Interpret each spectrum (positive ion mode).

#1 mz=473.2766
70.0655 100 C4H8N+
86.0965 41 C5H12N+
263.1390 24 C14H19N2O3+
183.1493 23 C10H19N2O+
360.1917 18 C19H26N3O4+
211.1442 16 C11H19N2O2+
120.0807 14 C8H10N+
110.0714 11 C5H8N3+
217.1339 9 C13H17N2O+
72.0811 9 C4H10N+
84.0807 8 C5H10N+
126.0550 7 C6H8NO2+
229.1539 7 C11H21N2O3+
98.0600 6 C5H8NO+
129.1021 6 C6H13N2O+
245.1281 6 C14H17N2O2+
326.2078 4 C16H28N3O4+
84.0445 4
Assignment: Likely formula C25H36N4O5 ([M+H]+, ion C25H37N4O5+). Likely class: Polypeptides. RT = 195 s.
Chance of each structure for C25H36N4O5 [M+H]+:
- CCC(C)C(N)C(=O)N1CCCC1C(=O)N1CCCC1C(=O)NC(Cc1ccccc1)C(=O)O (in silico): 12%
- CC(C)CC(N)C(=O)N1CCCC1C(=O)N1CCCC1C(=O)NC(Cc1ccccc1)C(=O)O (in silico): 6%
- not listed: 82%

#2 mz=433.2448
70.0654 100 C4H8N+
263.1390 50 C14H19N2O3+
120.0808 34 C8H10N+
86.0965 26 C5H12N+
127.0866 24 C6H11N2O+
155.0815 21 C7H11N2O2+
188.0705 14 C11H10NO2+
116.0706 14 C5H10NO2+
320.1606 14 C16H22N3O4+
201.1231 11 C9H17N2O3+
229.1547 9 C11H21N2O3+
205.0971 6 C11H13N2O2+
72.0811 5 C4H10N+
110.0713 5 C5H8N3+
84.0808 4
159.0921 3
171.1126 3
Assignment: Likely formula C22H32N4O5 ([M+H]+, ion C22H33N4O5+). Likely class: Polypeptides. RT = 186 s.
Chance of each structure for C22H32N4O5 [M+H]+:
- CCC(C)C(NC(=O)CN)C(=O)N1CCCC1C(=O)NC(Cc1ccccc1)C(=O)O (in silico): 8%
- CCC(C)C(N)C(=O)NCC(=O)N1CCCC1C(=O)NC(Cc1ccccc1)C(=O)O (in silico): 3%
- not listed: 89%

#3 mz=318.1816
202.0862 100 C12H12NO2+
219.1130 45 C12H15N2O2+ (C5H9NO lost)
72.0811 28 C4H10N+
160.0758 21 C10H10NO+
86.0965 10 C5H12N+
159.0917 10 C10H11N2+
132.0807 6 C9H10N+
70.0655 6 C4H8N+
318.1812 5 C17H24N3O3+ (precursor)
120.0810 4 C8H10N+
127.0865 4 C6H11N2O+
110.0714 4 C5H8N3+
84.0808 4 C5H10N+
Assignment: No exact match. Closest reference: Val-trp, CC(C)C(N)C(=O)NC(Cc1c[nH]c2ccccc12)C(=O)O ([M+H]+ 304.1656), shifted by +14.0157 (+CH2). So [M+H]+ of C17H23N3O3. Likely change: one more CH2 (methylated form or homolog). The formula is firmer than the structure. RT = 194 s

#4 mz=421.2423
421.2409 100 C19H34N4NaO5+ (precursor)
70.0654 52 C4H8N+
308.1576 47 C13H23N3NaO4+
86.0965 38 C5H12N+
211.1051 27 C8H16N2NaO3+
72.0810 20 C4H10N+
110.0712 18 C5H8N3+
120.0808 16 C8H10N+
84.0809 16 C5H10N+
324.1899 16 C14H27N3NaO4+ (C5H7NO lost)
116.0705 12 C5H10NO2+
129.1021 12 C6H13N2O+
138.0525 10 C5H9NNaO2+
278.1822 6
84.0442 6 C4H6NO+
136.0755 6 C8H10NO+
156.0765 5 C6H10N3O2+
130.0497 4 C5H8NO3+
144.1013 3 C7H14NO2+
159.0917 3 C10H11N2+
74.0601 3 C3H8NO+
115.0863 3 C5H11N2O+
Assignment: Likely formula C19H34N4O5 ([M+Na]+, ion C19H34N4NaO5+). RT = 183 s.
Chance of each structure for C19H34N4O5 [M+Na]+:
- Ile-Gly-Leu-Pro, CCC(C)C(N)C(=O)NCC(=O)NC(CC(C)C)C(=O)N1CCCC1C(=O)O: 7%
- CCC(C)C(N)C(=O)NCC(=O)NC(C(=O)N1CCCC1C(=O)O)C(C)CC (in silico): 6%
- CCC(C)C(NC(=O)CNC(=O)C(N)CC(C)C)C(=O)N1CCCC1C(=O)O (in silico): 3%
- not listed: 84%

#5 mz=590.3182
215.1392 100 C10H19N2O3+
70.0655 71 C4H8N+
86.0966 66 C5H12N+
120.0809 20 C8H10N+
330.1666 18 C14H24N3O6+
72.0811 14 C4H10N+
185.0920 14 C8H13N2O3+
213.0868 10 C9H13N2O4+
233.1647 8 C14H21N2O+
197.1277 6 C10H17N2O2+
169.1335 6 C9H17N2O+
312.1583 4
84.0809 4
104.1072 4
376.1883 3
Assignment: Likely formula C29H43N5O8 ([M+H]+, ion C29H44N5O8+). Likely class: Polypeptides. RT = 192 s.
Chance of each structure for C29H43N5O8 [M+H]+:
- CCC(C)C(N)C(=O)NC(Cc1ccccc1)C(=O)NC(CC(=O)O)C(=O)N1CCCC1C(=O)NC(C(=O)O)C(C)C (in silico): 14%
- not listed: 86%

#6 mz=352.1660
120.0808 100 C8H10N+ phenylalanine immonium
188.0706 57 C11H10NO2+
205.0972 33 C11H13N2O2+
352.1654 8 C20H22N3O3+ (precursor)
146.0600 5 C9H8NO+
175.0867 5 C10H11N2O+
70.0654 5
86.0965 4
159.0918 3 C10H11N2+ tryptophan immonium
Assignment: H-phe-trp-oh, C20H21N3O3, [M+H]+, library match (level 2). SMILES NC(Cc1ccccc1)C(=O)NC(Cc1c[nH]c2ccccc12)C(=O)O Regioisomers cannot be ruled out by MS2. (Organic acids and derivatives / Carboxylic acids and derivatives). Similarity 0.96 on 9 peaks. RT = 187 s

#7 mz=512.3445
173.0920 100 C7H13N2O3+
86.0965 74 C5H12N+
70.0654 56 C4H8N+
227.1754 47 C12H23N2O2+
199.1805 30 C11H23N2O+
110.0713 9 C5H8N3+
72.0810 8 C4H10N+
229.1541 7 C11H21N2O3+
286.1761 6 C13H24N3O4+
84.0808 6 C5H10N+
213.1229 5 C10H17N2O3+
183.1490 5 C10H19N2O+
116.0707 4 C5H10NO2+
120.0807 4
211.1447 3
129.1022 3
Assignment: Likely formula C25H45N5O6 ([M+H]+, ion C25H46N5O6+). Likely class: Polypeptides. RT = 185 s

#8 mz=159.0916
159.0917 100 C10H11N2+ (precursor)
132.0808 55 C9H10N+ (HCN lost)
130.0652 10 C9H8N+ (CH3N lost)
142.0651 9 C10H8N+ (NH3 lost)
131.0857 3
117.0573 3
115.0541 3 C9H7+ (CH4N2 lost)
117.0698 2
Assignment: Composition C10H11N2+; not identified further. RT = 182 s

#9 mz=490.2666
70.0654 100 C4H8N+
263.1390 80 C14H19N2O3+
86.0965 27 C5H12N+
200.1394 22 C9H18N3O2+
229.1546 10 C11H21N2O3+
120.0807 8 C8H10N+
72.0810 8 C4H10N+
155.1180 7 C8H15N2O+
183.1124 6 C9H15N2O2+
110.0714 5 C5H8N3+
228.1336 4
141.1024 3
Assignment: Composition C24H36N5O6+; not identified further. RT = 196 s

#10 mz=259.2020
86.0965 100 C5H12N+
146.1176 29 C7H16NO2+
110.0713 12
72.0811 11 C4H10N+
120.0809 10 C8H10N+
70.0655 10 C4H8N+
84.0808 8 C5H10N+
56.0500 8 C3H6N+
116.0706 5 C5H10NO2+
69.0701 4 C5H9+
74.0603 4
61.0111 3
129.1024 3
Assignment: Likely formula C13H26N2O3 ([M+H]+, ion C13H27N2O3+). RT = 188 s

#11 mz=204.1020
204.1019 100 C12H14NO2+ (precursor)
176.0706 85 C10H10NO2+ (C2H4 lost)
132.0808 56 C9H10N+ (C3H4O2 lost)
130.0652 31 C9H8N+ (C3H6O2 lost)
131.0730 28 C9H9N+•
158.0601 27 C10H8NO+ (C2H6O lost)
84.0809 10 C5H10N+
174.0551 9 C10H8NO2+ (C2H6 lost)
117.0573 8
120.0808 6 C8H10N+ (C4H4O2 lost)
138.0551 6 C7H8NO2+ (C5H6 lost)
126.0551 6 C6H8NO2+ (C6H6 lost)
86.0965 5
129.1025 4
202.0865 4
175.0631 4
160.1121 4 C11H14N+ (CO2 lost)
84.0446 3
144.0656 3
Assignment: Likely formula C12H13NO2 ([M+H]+, ion C12H14NO2+). RT = 189 s

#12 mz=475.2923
70.0655 100 C4H8N+
229.1549 83 C11H21N2O3+
120.0808 33 C8H10N+
86.0965 31 C5H12N+
215.1393 20 C10H19N2O3+
72.0811 12 C4H10N+
110.0715 11 C5H8N3+
219.1496 9 C13H19N2O+
129.1023 9 C6H13N2O+
84.0808 9 C5H10N+
116.0706 3
247.1440 3
Assignment: Composition C25H39N4O5+; not identified further. RT = 192 s

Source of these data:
Source given for the study: environmental samples
Instrument: Q Exactive
Preparation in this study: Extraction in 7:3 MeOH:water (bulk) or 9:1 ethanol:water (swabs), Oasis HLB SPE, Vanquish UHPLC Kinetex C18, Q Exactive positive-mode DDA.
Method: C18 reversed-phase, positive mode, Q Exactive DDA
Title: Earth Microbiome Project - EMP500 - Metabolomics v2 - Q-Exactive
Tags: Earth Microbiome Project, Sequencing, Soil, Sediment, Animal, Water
